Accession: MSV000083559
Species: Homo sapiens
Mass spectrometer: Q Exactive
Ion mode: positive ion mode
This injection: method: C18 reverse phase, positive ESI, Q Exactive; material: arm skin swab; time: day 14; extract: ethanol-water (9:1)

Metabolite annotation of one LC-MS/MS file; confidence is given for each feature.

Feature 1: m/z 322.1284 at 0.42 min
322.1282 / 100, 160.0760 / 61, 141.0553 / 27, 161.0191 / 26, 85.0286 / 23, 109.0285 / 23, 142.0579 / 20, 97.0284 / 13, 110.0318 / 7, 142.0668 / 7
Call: Likely formula C16H19NO6 ([M+H]+, ion C16H20NO6+). (p = 0.95)

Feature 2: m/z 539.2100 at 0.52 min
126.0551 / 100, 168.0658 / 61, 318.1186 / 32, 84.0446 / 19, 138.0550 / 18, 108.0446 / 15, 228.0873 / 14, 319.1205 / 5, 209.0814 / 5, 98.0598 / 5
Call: Likely formula C21H34N2O14 ([M+H]+, ion C21H35N2O14+). Likely class: Organooxygen compounds. (p = 0.99).
Structure candidates for C21H34N2O14 [M+H]+, most likely first: (DAG)(NAM)-None, CC(=O)NC1C(OC2C(CO)OC(O)C(NC(C)=O)C2OC(C)C(=O)O)OC(COC(C)=O)C(O)C1O: 12%; CC(=O)NC1C(O)OC(CO)C(OC2OC(COC(C)=O)C(O)C(OC(C)C(=O)O)C2NC(C)=O)C1O (in silico): 8%; (NAG)(DAM)-None, CC(=O)NC1C(OC2C(COC(C)=O)OC(O)C(NC(C)=O)C2OC(C)C(=O)O)OC(CO)C(O)C1O: 5%; none of these: 75%

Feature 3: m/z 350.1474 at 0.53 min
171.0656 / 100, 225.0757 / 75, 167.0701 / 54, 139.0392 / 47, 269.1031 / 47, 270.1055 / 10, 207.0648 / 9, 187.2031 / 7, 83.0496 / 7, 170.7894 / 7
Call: Peaks explained: 225.0757 C11H13O5+, 171.0656 C8H11O4+, 167.0701 C9H11O3+, 139.0392 C7H7O3+. Likely formula C14H20O9 ([M+NH4]+, ion C14H24NO9+). Likely class: Organooxygen compounds. (p = 0.96).
Structure candidates for C14H20O9 [M+NH4]+, most likely first: Koaburaside, COc1cc(OC2OC(CO)C(O)C(O)C2O)cc(OC)c1O: 21%; none of these: 79%

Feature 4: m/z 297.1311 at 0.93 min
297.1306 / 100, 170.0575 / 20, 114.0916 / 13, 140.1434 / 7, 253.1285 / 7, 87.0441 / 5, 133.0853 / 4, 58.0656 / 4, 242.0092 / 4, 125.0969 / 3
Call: The ion is C13H22NaO6+. This ion alone may not settle the call. (p = 0.91)

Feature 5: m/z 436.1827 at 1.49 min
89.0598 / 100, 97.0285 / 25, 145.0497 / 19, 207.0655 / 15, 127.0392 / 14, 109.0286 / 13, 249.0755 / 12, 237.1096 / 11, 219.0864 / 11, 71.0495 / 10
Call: Likely formula C18H26O11 ([M+NH4]+, ion C18H30NO11+). Likely class: Organooxygen compounds. (p = 0.99)

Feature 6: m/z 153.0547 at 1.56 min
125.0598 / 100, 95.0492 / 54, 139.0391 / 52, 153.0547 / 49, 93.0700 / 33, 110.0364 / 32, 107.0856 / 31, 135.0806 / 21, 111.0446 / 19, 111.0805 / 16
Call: Main product ions: 139.0391 C7H7O3+, 125.0598 C7H9O2+, 95.0492 C6H7O+. The ion is C8H9O3+. Possibly formed in the source. (p = 1.00)

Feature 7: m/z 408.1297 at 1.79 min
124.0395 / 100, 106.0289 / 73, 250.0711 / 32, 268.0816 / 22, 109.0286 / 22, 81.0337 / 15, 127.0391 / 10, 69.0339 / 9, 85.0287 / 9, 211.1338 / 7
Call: Level 3: related to the [M+H]+ ion of Poliothrysoside, O=C(OCC1OC(Oc2ccc(O)cc2CO)C(O)C(O)C1O)c1ccccc1, with +N -CH (+0.9952 Da). 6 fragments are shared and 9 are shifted. Ion C19H22NO9+, neutral C19H21NO9. The formula is firmer than the structure.

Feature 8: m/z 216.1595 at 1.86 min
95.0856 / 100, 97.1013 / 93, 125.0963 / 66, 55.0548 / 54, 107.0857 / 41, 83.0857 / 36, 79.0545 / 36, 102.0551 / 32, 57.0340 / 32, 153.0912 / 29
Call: The ion is C11H22NO3+. (p = 0.99)

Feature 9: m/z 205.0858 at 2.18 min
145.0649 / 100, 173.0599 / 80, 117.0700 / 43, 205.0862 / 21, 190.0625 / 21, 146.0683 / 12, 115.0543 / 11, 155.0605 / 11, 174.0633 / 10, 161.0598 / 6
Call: Assigned ions: 173.0599 C11H9O2+, 145.0649 C10H9O+. Level 3: related to the [M+H-H2O]+ ion of Sinapyl alcohol, COc1cc(C=CCO)cc(OC)c1O, with +C (+12.0000 Da). 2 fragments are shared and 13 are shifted. That gives C12H13O3+. The link is tentative.

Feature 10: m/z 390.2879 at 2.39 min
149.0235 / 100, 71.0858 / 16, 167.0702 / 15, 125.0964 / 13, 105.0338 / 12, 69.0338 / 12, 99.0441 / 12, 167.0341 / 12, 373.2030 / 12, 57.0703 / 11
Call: The ion is C20H40NO6+. (p = 0.93)

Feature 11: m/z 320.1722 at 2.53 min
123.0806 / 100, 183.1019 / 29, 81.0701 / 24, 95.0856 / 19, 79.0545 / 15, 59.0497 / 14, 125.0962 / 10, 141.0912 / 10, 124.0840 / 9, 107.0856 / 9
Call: Likely formula C14H22O7 ([M+NH4]+, ion C14H26NO7+). (p = 0.97).
Structure candidates for C14H22O7 [M+NH4]+, most likely first: (3,4-diacetyloxy-5,6-dimethyloxan-2-yl)methyl acetate, CC(=O)OCC1OC(C)C(C)C(OC(C)=O)C1OC(C)=O: 10%; CC(=O)OCC1OC(C)C(OC(C)=O)C(OC(C)=O)C1C: 3%; none of these: 87%

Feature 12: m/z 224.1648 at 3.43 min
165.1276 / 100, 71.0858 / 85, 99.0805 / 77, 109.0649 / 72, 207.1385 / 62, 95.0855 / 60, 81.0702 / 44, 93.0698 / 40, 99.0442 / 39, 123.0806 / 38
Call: The ion is C13H22NO2+. (p = 0.99)

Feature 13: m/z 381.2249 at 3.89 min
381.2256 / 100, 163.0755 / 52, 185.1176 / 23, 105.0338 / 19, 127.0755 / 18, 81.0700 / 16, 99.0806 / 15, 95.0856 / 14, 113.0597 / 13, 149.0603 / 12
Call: The ion is C19H34NaO6+. This ion alone may not settle the call. (p = 0.93)

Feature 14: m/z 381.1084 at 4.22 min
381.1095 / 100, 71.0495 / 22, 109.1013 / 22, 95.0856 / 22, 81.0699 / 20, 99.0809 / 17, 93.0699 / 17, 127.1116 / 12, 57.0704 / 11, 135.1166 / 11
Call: Ion C20H22KO5+; neutral C20H22O5, RDBE 10; structure open.

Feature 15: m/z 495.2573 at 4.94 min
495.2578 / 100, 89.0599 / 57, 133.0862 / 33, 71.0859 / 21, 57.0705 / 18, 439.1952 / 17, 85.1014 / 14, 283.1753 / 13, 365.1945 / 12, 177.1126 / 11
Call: Likely formula C24H40O9 ([M+Na]+, ion C24H40NaO9+). Likely class: Carboxylic acids and derivatives. This ion alone may not settle the call. (p = 0.90)

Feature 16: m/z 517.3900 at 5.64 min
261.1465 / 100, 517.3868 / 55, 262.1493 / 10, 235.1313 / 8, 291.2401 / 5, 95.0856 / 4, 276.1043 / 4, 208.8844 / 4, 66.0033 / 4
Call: Fragments: 261.1465 C14H22NaO3+, 235.1313 C12H20NaO3+, 95.0856 C7H11+. Likely formula C30H54O5 ([M+Na]+, ion C30H54NaO5+). (p = 0.98)

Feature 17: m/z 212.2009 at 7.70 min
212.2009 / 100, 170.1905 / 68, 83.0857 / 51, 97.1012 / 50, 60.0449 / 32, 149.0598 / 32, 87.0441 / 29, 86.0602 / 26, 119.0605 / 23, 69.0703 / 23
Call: Main product ions: 170.1905 C11H24N+, 83.0857 C6H11+. The ion is C13H26NO+. (p = 1.00)
